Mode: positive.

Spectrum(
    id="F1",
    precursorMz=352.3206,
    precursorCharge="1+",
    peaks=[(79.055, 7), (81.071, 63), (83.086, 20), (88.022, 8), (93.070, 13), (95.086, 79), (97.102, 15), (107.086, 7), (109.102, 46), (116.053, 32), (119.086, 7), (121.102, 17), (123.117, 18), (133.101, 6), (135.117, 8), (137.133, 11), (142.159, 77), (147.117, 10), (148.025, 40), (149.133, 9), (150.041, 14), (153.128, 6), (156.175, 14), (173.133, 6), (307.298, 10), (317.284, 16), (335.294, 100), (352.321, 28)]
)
Ion formula C22H42NO2+; adduct and structure open. (p = 0.93). Elutes at 661 s.
Assigned peaks: 352.321 = precursor; 335.294 = C22H39O2+ (loss of NH3); 317.284 = C22H37O+ (loss of H2O + NH3); 173.133 = C13H17+; 156.175 = C10H22N+; 153.128 = C10H17O+; 149.133 = C11H17+; 147.117 = C11H15+; 142.159 = C9H20N+; 137.133 = C10H17+; 135.117 = C10H15+; 133.101 = C10H13+; 123.117 = C9H15+; 121.102 = C9H13+; 119.086 = C9H11+; 109.102 = C8H13+; 107.086 = C8H11+; 97.102 = C7H13+; 95.086 = C7H11+; 93.070 = C7H9+; 83.086 = C6H11+; 81.071 = C6H9+; 79.055 = C6H7+

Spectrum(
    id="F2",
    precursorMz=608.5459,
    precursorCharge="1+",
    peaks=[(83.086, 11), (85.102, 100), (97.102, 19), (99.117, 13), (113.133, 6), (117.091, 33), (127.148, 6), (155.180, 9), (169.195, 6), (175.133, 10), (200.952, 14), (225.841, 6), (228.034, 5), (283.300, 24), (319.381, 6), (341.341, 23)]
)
C34H74NO7+; most likely C34H70O7 as [M+NH4]+. No structure assigned. Class: Organooxygen compounds. (p = 0.94). Elutes at 762 s.
Candidates for C34H70O7 [M+NH4]+, with the chance of each: CCCCCCCCCCCCCCCCOCC(C)OCC(C)OCC(C)OCC(C)OCC(C)OCC(C)O (in silico), p=0.21; other, p=0.79
Assigned peaks: 283.300 = C19H39O+; 175.133 = C9H19O3+; 169.195 = C12H25+; 155.180 = C11H23+; 127.148 = C9H19+; 117.091 = C6H13O2+; 113.133 = C8H17+; 99.117 = C7H15+; 97.102 = C7H13+; 85.102 = C6H13+; 83.086 = C6H11+

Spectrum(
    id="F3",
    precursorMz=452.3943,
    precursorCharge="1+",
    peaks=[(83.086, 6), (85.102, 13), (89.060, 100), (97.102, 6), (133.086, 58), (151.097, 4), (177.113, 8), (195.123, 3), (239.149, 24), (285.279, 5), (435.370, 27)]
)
C24H54NO6+; most likely C24H50O6 as [M+NH4]+. No structure assigned. Class: Organooxygen compounds. (p = 0.97). Elutes at 679 s.
Candidates for C24H50O6 [M+NH4]+, with the chance of each: CCCCCCCCCCCCCCOCCOCCOCCOCCOCCO, p=0.54; other, p=0.46
Assigned peaks: 435.370 = C24H51O6+ (loss of NH3); 239.149 = C10H23O6+; 151.097 = C6H15O4+; 97.102 = C7H13+; 85.102 = C6H13+; 83.086 = C6H11+

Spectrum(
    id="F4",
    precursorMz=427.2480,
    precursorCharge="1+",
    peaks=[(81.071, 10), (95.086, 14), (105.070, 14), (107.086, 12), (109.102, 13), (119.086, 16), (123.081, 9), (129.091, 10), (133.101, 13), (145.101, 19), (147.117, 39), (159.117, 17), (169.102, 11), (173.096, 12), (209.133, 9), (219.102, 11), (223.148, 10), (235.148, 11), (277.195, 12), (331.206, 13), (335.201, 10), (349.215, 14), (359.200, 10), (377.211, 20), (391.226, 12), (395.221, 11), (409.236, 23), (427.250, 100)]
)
Ion formula C26H35O5+; adduct and structure open. (p = 0.99). Elutes at 638 s.
Assigned peaks: 427.250 = precursor; 335.201 = C23H27O2+ (loss of C3H8O3); 331.206 = C24H27O+ (loss of C2H8O4); 277.195 = C21H25+; 235.148 = C18H19+; 223.148 = C17H19+; 219.102 = C13H15O3+; 209.133 = C16H17+; 173.096 = C12H13O+; 169.102 = C13H13+; 159.117 = C12H15+; 147.117 = C11H15+; 145.101 = C11H13+; 133.101 = C10H13+; 129.091 = C7H13O2+; 123.081 = C8H11O+; 119.086 = C9H11+; 109.102 = C8H13+; 107.086 = C8H11+; 105.070 = C8H9+; 95.086 = C7H11+; 81.071 = C6H9+

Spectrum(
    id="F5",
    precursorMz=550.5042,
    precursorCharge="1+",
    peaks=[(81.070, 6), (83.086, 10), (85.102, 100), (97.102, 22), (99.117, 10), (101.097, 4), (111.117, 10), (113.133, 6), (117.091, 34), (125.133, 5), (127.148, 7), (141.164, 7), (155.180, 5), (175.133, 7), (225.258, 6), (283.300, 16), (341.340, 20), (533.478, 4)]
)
C31H68NO6+; most likely C31H64O6 as [M+NH4]+. No structure assigned. Class: Organooxygen compounds. (p = 0.95). Elutes at 717 s.
Candidates for C31H64O6 [M+NH4]+, with the chance of each: CCCCCCCCCCCCCCCCOCC(C)OCC(C)OCC(C)OCC(C)OCC(C)O (in silico), p=0.19; other, p=0.81
Assigned peaks: 533.478 = C31H65O6+ (loss of NH3); 283.300 = C19H39O+; 225.258 = C16H33+; 175.133 = C9H19O3+; 155.180 = C11H23+; 141.164 = C10H21+; 127.148 = C9H19+; 125.133 = C9H17+; 117.091 = C6H13O2+; 113.133 = C8H17+; 111.117 = C8H15+; 99.117 = C7H15+; 97.102 = C7H13+; 85.102 = C6H13+; 83.086 = C6H11+; 81.070 = C6H9+

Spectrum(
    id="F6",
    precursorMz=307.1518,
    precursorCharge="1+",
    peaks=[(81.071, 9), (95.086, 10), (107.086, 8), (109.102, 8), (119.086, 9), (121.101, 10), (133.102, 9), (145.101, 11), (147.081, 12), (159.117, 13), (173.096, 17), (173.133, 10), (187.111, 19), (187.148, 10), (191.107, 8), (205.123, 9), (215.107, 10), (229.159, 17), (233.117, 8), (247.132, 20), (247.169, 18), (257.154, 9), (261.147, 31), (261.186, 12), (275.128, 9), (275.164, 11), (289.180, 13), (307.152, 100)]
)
C15H24NaO5+; most likely C15H24O5 as [M+Na]+. No structure assigned. (p = 0.93). Elutes at 598 s.
Candidates for C15H24O5 [M+Na]+, with the chance of each: Dihydroartemisinin, CC1CCC2C(C)C(O)OC3OC4(C)CCC1C32OO4, p=0.20; CC1CCC2C(C)C(O)OC3OCC4(C)CC1C32OO4, p=0.19; CC1CCC2C(C)C(O)OC3OC4(C)OC32C1CC4O, p=0.04; CC1C(O)OC2OC3(C)CCC4(C)CCCC1C24OO3, p=0.03; other, p=0.54
Assigned peaks: 307.152 = precursor; 261.147 = C14H22NaO3+ (loss of CH2O2); 247.132 = C13H20NaO3+ (loss of C2H4O2); 233.117 = C14H17O3+ (loss of CH7NaO2); 215.107 = C14H15O2+ (loss of CH9NaO3); 205.123 = C13H17O2+; 191.107 = C12H15O2+; 187.148 = C14H19+; 187.111 = C13H15O+; 173.133 = C13H17+; 173.096 = C12H13O+; 159.117 = C12H15+; 147.081 = C10H11O+; 145.101 = C11H13+; 133.102 = C10H13+; 121.101 = C9H13+; 119.086 = C9H11+; 109.102 = C8H13+; 107.086 = C8H11+; 95.086 = C7H11+; 81.071 = C6H9+

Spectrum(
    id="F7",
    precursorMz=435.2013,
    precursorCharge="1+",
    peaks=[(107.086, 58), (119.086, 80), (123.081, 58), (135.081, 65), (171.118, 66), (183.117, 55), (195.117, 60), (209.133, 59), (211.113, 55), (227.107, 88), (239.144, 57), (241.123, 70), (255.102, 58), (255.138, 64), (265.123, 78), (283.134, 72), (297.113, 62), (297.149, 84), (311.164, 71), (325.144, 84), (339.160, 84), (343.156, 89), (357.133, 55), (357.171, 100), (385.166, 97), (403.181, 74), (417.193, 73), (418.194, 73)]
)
C23H31O8+; most likely C23H30O8 as [M+H]+. No structure assigned. (p = 0.88). Elutes at 475 s.
Assigned peaks: 417.193 = C23H29O7+ (loss of H2O); 385.166 = C22H25O6+ (loss of CH6O2); 357.171 = C21H25O5+ (loss of C2H6O3); 343.156 = C20H23O5+ (loss of C3H8O3); 339.160 = C21H23O4+ (loss of C2H8O4); 325.144 = C20H21O4+; 311.164 = C20H23O3+; 297.149 = C19H21O3+; 283.134 = C18H19O3+; 255.138 = C17H19O2+; 255.102 = C16H15O3+; 241.123 = C16H17O2+; 239.144 = C17H19O+; 227.107 = C15H15O2+; 211.113 = C15H15O+; 209.133 = C16H17+; 195.117 = C15H15+; 183.117 = C14H15+; 171.118 = C13H15+; 135.081 = C9H11O+; 123.081 = C8H11O+; 119.086 = C9H11+; 107.086 = C8H11+

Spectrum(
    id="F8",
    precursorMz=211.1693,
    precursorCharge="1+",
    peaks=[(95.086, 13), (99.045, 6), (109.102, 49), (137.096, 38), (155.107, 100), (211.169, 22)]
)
Ion formula C13H23O2+; adduct and structure open. This ion alone may not settle the call. (p = 0.98). Elutes at 588 s.
Assigned peaks: 211.169 = precursor; 155.107 = C9H15O2+ (loss of C4H8); 137.096 = C9H13O+ (loss of C4H10O); 109.102 = C8H13+; 99.045 = C5H7O2+; 95.086 = C7H11+

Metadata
Source given for the study: environmental samples
MS platform: Q Exactive
Preparation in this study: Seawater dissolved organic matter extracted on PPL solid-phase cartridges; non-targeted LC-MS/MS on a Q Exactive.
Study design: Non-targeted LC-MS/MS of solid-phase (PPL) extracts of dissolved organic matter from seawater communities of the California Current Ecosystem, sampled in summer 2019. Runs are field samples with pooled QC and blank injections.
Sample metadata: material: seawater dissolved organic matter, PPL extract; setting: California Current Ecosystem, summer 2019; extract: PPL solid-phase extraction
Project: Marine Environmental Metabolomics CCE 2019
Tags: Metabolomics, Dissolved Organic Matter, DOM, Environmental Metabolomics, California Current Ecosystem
